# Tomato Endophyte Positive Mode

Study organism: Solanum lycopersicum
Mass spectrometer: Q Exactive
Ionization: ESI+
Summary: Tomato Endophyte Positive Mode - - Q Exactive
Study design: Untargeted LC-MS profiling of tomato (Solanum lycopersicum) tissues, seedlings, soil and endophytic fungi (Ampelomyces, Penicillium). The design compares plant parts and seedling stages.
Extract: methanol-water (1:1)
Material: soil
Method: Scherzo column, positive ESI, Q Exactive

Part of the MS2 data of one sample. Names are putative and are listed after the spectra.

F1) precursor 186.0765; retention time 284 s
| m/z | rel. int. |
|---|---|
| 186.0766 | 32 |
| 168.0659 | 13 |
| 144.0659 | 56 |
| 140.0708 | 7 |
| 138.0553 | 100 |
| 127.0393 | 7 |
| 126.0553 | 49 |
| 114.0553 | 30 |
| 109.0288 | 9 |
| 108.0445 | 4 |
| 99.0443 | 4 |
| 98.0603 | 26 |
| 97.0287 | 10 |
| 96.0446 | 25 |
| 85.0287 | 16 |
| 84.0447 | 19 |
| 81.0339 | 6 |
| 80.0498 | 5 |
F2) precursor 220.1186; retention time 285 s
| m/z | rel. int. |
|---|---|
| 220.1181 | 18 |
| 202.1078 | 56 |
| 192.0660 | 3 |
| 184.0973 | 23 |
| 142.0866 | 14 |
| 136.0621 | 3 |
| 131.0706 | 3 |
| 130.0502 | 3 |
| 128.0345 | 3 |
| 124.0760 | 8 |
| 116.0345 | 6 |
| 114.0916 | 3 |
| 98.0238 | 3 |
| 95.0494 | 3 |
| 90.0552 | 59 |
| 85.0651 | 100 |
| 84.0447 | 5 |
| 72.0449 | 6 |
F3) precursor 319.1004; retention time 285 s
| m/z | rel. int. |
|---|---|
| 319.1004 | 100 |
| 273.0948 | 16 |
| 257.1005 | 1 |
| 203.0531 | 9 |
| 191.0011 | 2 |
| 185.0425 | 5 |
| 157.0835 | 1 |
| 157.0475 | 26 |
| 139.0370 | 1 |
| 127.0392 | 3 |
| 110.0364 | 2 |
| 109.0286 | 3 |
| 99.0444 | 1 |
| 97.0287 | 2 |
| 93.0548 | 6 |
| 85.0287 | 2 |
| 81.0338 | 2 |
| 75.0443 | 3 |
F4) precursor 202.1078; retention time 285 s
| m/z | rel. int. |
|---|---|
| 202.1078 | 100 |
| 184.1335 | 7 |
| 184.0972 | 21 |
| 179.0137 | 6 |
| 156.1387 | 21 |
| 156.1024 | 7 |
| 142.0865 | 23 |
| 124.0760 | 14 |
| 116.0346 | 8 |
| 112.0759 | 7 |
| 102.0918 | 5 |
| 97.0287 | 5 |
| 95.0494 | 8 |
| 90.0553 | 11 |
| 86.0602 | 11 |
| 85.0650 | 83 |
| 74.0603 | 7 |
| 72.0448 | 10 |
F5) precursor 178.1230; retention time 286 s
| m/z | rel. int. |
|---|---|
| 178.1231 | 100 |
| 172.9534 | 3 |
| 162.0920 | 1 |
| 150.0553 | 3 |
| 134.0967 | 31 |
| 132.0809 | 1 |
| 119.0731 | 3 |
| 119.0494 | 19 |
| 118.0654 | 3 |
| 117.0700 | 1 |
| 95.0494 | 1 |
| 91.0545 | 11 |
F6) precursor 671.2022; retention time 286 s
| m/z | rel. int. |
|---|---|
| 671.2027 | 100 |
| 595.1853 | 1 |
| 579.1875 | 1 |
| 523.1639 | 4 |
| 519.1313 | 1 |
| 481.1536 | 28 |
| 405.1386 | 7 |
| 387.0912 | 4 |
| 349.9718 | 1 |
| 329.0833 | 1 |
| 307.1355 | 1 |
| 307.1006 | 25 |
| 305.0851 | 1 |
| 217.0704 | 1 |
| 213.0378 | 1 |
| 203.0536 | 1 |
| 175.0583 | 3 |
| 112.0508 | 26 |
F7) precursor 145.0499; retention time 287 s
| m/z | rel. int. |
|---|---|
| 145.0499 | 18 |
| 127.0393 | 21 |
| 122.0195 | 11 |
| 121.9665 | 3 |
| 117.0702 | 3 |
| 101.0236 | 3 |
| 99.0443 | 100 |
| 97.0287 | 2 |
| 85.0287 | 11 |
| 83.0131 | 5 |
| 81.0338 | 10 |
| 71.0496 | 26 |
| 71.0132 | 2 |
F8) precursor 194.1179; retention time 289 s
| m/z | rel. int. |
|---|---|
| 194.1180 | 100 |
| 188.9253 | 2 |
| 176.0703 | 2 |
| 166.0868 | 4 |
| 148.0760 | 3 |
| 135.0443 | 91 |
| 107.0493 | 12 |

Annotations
F1 (186.0765): Ion C8H12NO4+, likely [M+H-2H2O]+ of C8H15NO6; structure open.
Structure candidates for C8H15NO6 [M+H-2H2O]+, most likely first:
- N-acetylglucosamine, CC(=O)NC1C(O)OC(CO)C(O)C1O, p=0.21
- N-Acetyl-D-Mannosamine, CC(=O)NC(C=O)C(O)C(O)C(O)CO, p=0.17
- not listed, p=0.62
Assigned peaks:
- 80.0498 C5H6N+
- 81.0339 C5H5O+
- 84.0447 C4H6NO+
- 85.0287 C4H5O2+
- 96.0446 C5H6NO+ (C3H6O3 lost)
- 97.0287 C5H5O2+ (C3H7NO2 lost)
- 98.0603 C5H8NO+ (C3H4O3 lost)
- 109.0288 C6H5O2+ (C2H7NO2 lost)
- 114.0553 C5H8NO2+ (C3H4O2 lost)
- 126.0553 C6H8NO2+ (C2H4O2 lost)
- 127.0393 C6H7O3+ (C2H5NO lost)
- 138.0553 C7H8NO2+ (CH4O2 lost)
- 140.0708 C7H10NO2+ (CH2O2 lost)
- 144.0659 C6H10NO3+ (C2H2O lost)
- 168.0659 C8H10NO3+ (H2O lost)
- 186.0766 precursor
F2 (220.1186): [M+H]+ of C9H17NO5. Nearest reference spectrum pantothenic acid, CC(C)(CO)C(O)C(=O)NCCC(=O)O; the fit is partial, so an isomer is as likely. Belongs to Organooxygen compounds.
Assigned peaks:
- 72.0449 C3H6NO+
- 85.0651 C5H9O+
- 90.0552 C3H8NO2+
- 95.0494 C6H7O+
- 98.0238 C4H4NO2+
- 116.0345 C4H6NO3+
- 124.0760 C7H10NO+ (C2H8O4 lost)
- 142.0866 C7H12NO2+ (C2H6O3 lost)
- 184.0973 C9H14NO3+ (2 H2O lost)
- 202.1078 C9H16NO4+ (H2O lost)
- 220.1181 precursor
F3 (319.1004): Ion C11H20NaO9+, likely [M+Na]+ of C11H20O9; structure open.
Assigned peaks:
- 75.0443 C3H7O2+
- 81.0338 C5H5O+
- 85.0287 C4H5O2+
- 93.0548 C3H9O3+
- 97.0287 C5H5O2+
- 99.0444 C5H7O2+
- 109.0286 C6H5O2+
- 127.0392 C6H7O3+
- 139.0370 C5H8NaO3+
- 157.0475 C5H10NaO4+
- 185.0425 C6H10NaO5+
- 203.0531 C6H12NaO6+
- 273.0948 C10H18NaO7+ (CH2O2 lost)
- 319.1004 precursor
F4 (202.1078): Composition C9H16NO4+; not identified further.
Assigned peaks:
- 72.0448 C3H6NO+
- 74.0603 C3H8NO+
- 85.0650 C5H9O+
- 86.0602 C4H8NO+
- 90.0553 C3H8NO2+
- 95.0494 C6H7O+
- 97.0287 C5H5O2+
- 102.0918 C5H12NO+
- 112.0759 C6H10NO+ (C3H6O3 lost)
- 116.0346 C4H6NO3+ (C5H10O lost)
- 124.0760 C7H10NO+ (C2H6O3 lost)
- 142.0865 C7H12NO2+ (C2H4O2 lost)
- 156.1024 C8H14NO2+ (CH2O2 lost)
- 184.0972 C9H14NO3+ (H2O lost)
- 202.1078 precursor
F5 (178.1230): Composition C11H16NO+; not identified further.
Assigned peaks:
- 91.0545 C7H7+ (C4H9NO lost)
- 118.0654 C8H8N+ (C3H8O lost)
- 119.0494 C8H7O+ (C3H9N lost)
- 134.0967 C9H12N+ (C2H4O lost)
- 178.1231 precursor
F6 (671.2022): Ion C24H40NaO20+, likely [M+Na]+ of C24H40O20; structure open. Class: Organooxygen compounds.
Assigned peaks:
- 175.0583 C5H12NaO5+
- 307.1006 C10H20NaO9+
- 329.0833 C12H18NaO9+
- 387.0912 C14H20NaO11+
- 481.1536 C17H30NaO14+
- 519.1313 C19H28NaO15+
- 523.1639 C19H32NaO15+
- 671.2027 precursor
F7 (145.0499): Composition C6H9O4+; not identified further.
Assigned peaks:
- 71.0496 C4H7O+ (C2H2O3 lost)
- 81.0338 C5H5O+ (CH2O2 + H2O lost)
- 83.0131 C4H3O2+ (C2H6O2 lost)
- 85.0287 C4H5O2+ (C2H4O2 lost)
- 99.0443 C5H7O2+ (CH2O2 lost)
- 127.0393 C6H7O3+ (H2O lost)
- 145.0499 precursor
F8 (194.1179): Composition C11H16NO2+; not identified further.
Assigned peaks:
- 107.0493 C7H7O+ (C4H9NO lost)
- 135.0443 C8H7O2+ (C3H9N lost)
- 166.0868 C9H12NO2+ (C2H4 lost)
- 194.1180 precursor
